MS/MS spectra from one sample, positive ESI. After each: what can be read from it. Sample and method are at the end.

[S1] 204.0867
++++ (> 50 %) | 138.0549 [C7H8NO2+ loss of CH6O3]
+++ (15–50 %) | 126.0549 [C6H8NO2+ loss of C2H6O3], 144.0655 [C6H10NO3+ loss of C2H4O2]
++ (4–15 %) | 84.0445 [C4H6NO+ loss of C4H8O4], 96.0443 [C5H6NO+ loss of C3H8O4], 98.0601 [C5H8NO+ loss of C3H6O4], 168.0655 [C8H10NO3+ loss of 2 H2O], 186.0761 [C8H12NO4+ loss of H2O], 204.0866 [C8H14NO5+ precursor]
+ (≤ 4 %) | 81.0337 [C5H5O+ loss of C3H9NO4], 97.0284 [C5H5O2+ loss of C3H9NO3], 109.0283 [C6H5O2+ loss of C2H9NO3], 114.0551, 127.0389 [C6H7O3+ loss of C2H7NO2]
N-acetylglucosamine, C8H15NO6, [M+H-H2O]+, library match (level 2). SMILES C1(CO)OC(O)C(NC(C)=O)C(O)C1O The spectrum does not separate it from N-Acetyl-D-Mannosamine (CC(=O)NC(C=O)C(O)C(O)C(O)CO). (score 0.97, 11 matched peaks). Eluted at 70 s.

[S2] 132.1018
++++ (> 50 %) | 114.0914 [C6H12NO+ loss of H2O]
+++ (15–50 %) | 79.0544 [C6H7+ loss of 2 H2O + NH3], 86.0965 [C5H12N+ loss of CH2O2], 96.0808 [C6H10N+ loss of 2 H2O], 122.0192, 132.1019 [C6H14NO2+ precursor]
++ (4–15 %) | 97.0648 [C6H9O+ loss of H2O + NH3], 99.0033, 115.0753 [C6H11O2+ loss of NH3]
+ (≤ 4 %) | 84.0808, 89.0020, 90.9478, 97.0076, 113.9636
C6H14NO2+; most likely C6H13NO2 as [M+H]+. No structure assigned. Eluted at 80 s.
Possible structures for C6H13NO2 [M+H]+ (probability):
Aminocaproic acid, NCCCCCC(=O)O: 23%
NCCCCC(O)C=O (in silico): 4%
other: 73%

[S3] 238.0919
++++ (> 50 %) | 132.0656 [C5H10NO3+ loss of C3H6O4], 142.0499 [C6H8NO3+ loss of C2H8O4], 196.0816 [C6H14NO6+ loss of C2H2O]
+++ (15–50 %) | 96.0445 [C5H6NO+ loss of C3H10O6], 112.0389 [C5H6NO2+ loss of C3H10O5], 114.0549 [C5H8NO2+ loss of C3H8O5], 124.0394 [C6H6NO2+ loss of C2H10O5], 125.0233 [C6H5O3+ loss of C2H11NO4], 150.0764 [C5H12NO4+ loss of C3H4O3], 160.0606 [C6H10NO4+ loss of C2H6O3], 178.0711 [C6H12NO5+ loss of C2H4O2], 202.0714 [C8H12NO5+ loss of 2 H2O], 214.9229, 220.0810 [C8H14NO6+ loss of H2O]
C8H16NO7+; most likely C8H15NO7 as [M+H]+. No structure assigned. Eluted at 110 s.
Possible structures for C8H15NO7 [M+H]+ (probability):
N-acetyl-glucosaminic acid, CC(=O)NC(C(=O)O)C(O)C(O)C(O)CO: 27%
CC(=O)OC(C(N)C(=O)O)C(O)C(O)CO (in silico): 4%
CC(=O)OC(C(O)CO)C(O)C(N)C(=O)O (in silico): 4%
other: 65%

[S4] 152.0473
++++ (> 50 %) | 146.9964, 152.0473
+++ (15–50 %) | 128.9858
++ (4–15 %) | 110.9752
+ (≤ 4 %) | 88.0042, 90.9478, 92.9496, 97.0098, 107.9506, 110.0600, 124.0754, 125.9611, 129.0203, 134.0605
Unassigned. Eluted at 121 s.

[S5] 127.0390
++++ (> 50 %) | 109.0284 [C6H5O2+ loss of H2O], 127.0390 [C6H7O3+ precursor]
+++ (15–50 %) | 81.0337 [C5H5O+ loss of CH2O2], 81.0703, 83.0493 [C5H7O+ loss of CO2], 97.0284 [C5H5O2+ loss of CH2O], 99.0442 [C5H7O2+ loss of CO]
++ (4–15 %) | 83.0130 [C4H3O2+ loss of C2H4O], 109.1015
+ (≤ 4 %) | 85.0283 [C4H5O2+ loss of C2H2O], 85.0646, 110.0226
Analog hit: 3,4-dihydroxyphenylglycol | OCC(O)c1ccc(O)c(O)c1 | [M+H-H2O]+ | delta -26.0157 | -C2H2. That gives C6H7O3+. The formula is firmer than the structure. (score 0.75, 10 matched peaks). Eluted at 3 s.

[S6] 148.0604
++++ (> 50 %) | 84.0445 [C4H6NO+ loss of CH2O2 + H2O]
+++ (15–50 %) | 102.0549 [C4H8NO2+ loss of CH2O2], 130.0498 [C5H8NO3+ loss of H2O]
++ (4–15 %) | 148.0603 [C5H10NO4+ precursor]
+ (≤ 4 %) | 84.0808, 85.0284, 102.0912
C5H9NO4, seen as [M+H]+; assigned to glutamic acid, NC(CCC(=O)O)C(=O)O. Class: Carboxylic acids and derivatives. Eluted at 69 s.
Possible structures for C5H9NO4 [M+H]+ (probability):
glutamic acid, NC(CCC(=O)O)C(=O)O: 94%
other: 6%

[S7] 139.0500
++++ (> 50 %) | 121.0396 [C6H5N2O+ loss of H2O], 139.0502 [C6H7N2O2+ precursor]
++ (4–15 %) | 93.0447 [C5H5N2+ loss of CH2O2], 95.0604 [C5H7N2+ loss of CO2], 111.0440, 116.9718
+ (≤ 4 %) | 93.0700, 95.0495, 95.0855, 97.0397, 97.0648, 115.9703, 121.0761
The ion is C6H7N2O2+. Class: Azoles. Eluted at 86 s.

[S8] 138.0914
++++ (> 50 %) | 138.0913 [C8H12NO+ precursor]
+++ (15–50 %) | 110.0600 [C6H8NO+ loss of C2H4]
+ (≤ 4 %) | 92.0494 [C6H6N+ loss of C2H6O], 94.0651 [C6H8N+ loss of C2H4O], 95.0730, 96.0444 [C5H6NO+ loss of C3H6], 96.0807, 110.0963 [C7H12N+ loss of CO], 120.0809, 121.0650, 123.0676
C8H12NO+; most likely C8H11NO as [M+H]+. No structure assigned. Eluted at 87 s.

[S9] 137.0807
++++ (> 50 %) | 83.0492 [C5H7O+ loss of 3 H2O], 119.0703 [C5H11O3+ loss of H2O]
+++ (15–50 %) | 89.0597 [C4H9O2+ loss of CH4O2], 101.0597 [C5H9O2+ loss of 2 H2O]
++ (4–15 %) | 95.0603, 137.0811 [C5H13O4+ precursor]
+ (≤ 4 %) | 81.0699, 91.0542, 93.0699, 95.0854, 109.0648
The ion is C5H13O4+. Class: Organooxygen compounds. Eluted at 78 s.

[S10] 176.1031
++++ (> 50 %) | 113.0710 [C5H9N2O+ loss of CH5NO2], 159.0766 [C6H11N2O3+ loss of NH3]
+++ (15–50 %) | 115.0866 [C5H11N2O+ loss of CH3NO2]
++ (4–15 %) | 114.0550 [C5H8NO2+ loss of CH6N2O], 116.0706 [C5H10NO2+ loss of CH4N2O]
+ (≤ 4 %) | 86.0602 [C4H8NO+ loss of C2H6N2O2], 97.0761 [C5H9N2+ loss of CH5NO3], 106.9921, 116.0343, 118.0862, 125.0025, 132.0364, 141.0656 [C6H9N2O2+ loss of H2O + NH3], 176.1048 [C6H14N3O3+ precursor]
[M+H]+ of Citrulline (C6H13N3O3); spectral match. OC(=O)C(N)CCCNC(N)=O. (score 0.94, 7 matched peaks). Eluted at 66 s.

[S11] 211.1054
++++ (> 50 %) | 124.0369 [C4H7NNaO2+ loss of C4H9NO], 152.0319 [C5H7NNaO3+ loss of C3H9N], 211.1057 [C8H16N2NaO3+ precursor]
+++ (15–50 %) | 108.0420 [C4H7NNaO+ loss of C4H9NO2]
++ (4–15 %) | 105.0335 [C7H5O+ loss of CH11N2NaO2], 137.0708 [C7H9N2O+ loss of CH7NaO2], 149.0598
+ (≤ 4 %) | 95.0491, 99.0439, 187.9170, 193.1187, 205.9275
C8H16N2NaO3+; most likely C8H16N2O3 as [M+Na]+. No structure assigned. Class: Carboxylic acids and derivatives. Eluted at 72 s.
Possible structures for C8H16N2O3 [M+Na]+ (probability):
DIBOA tetrahexose, C[N+](C)(C)C(CCC(N)=O)C(=O)[O-]: 25%
other: 75%

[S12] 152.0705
++++ (> 50 %) | 152.0706 [C8H10NO2+ precursor]
++ (4–15 %) | 106.0652 [C7H8N+ loss of CH2O2], 128.9865, 134.0600 [C8H8NO+ loss of H2O]
+ (≤ 4 %) | 80.0497 [C5H6N+ loss of C3H4O2], 93.0574, 107.0731 [C7H9N+•], 108.0806 [C7H10N+ loss of CO2], 110.0600 [C6H8NO+ loss of C2H2O], 114.9708, 124.0757 [C7H10NO+ loss of CO], 129.0203
The ion is C8H10NO2+. Eluted at 80 s.
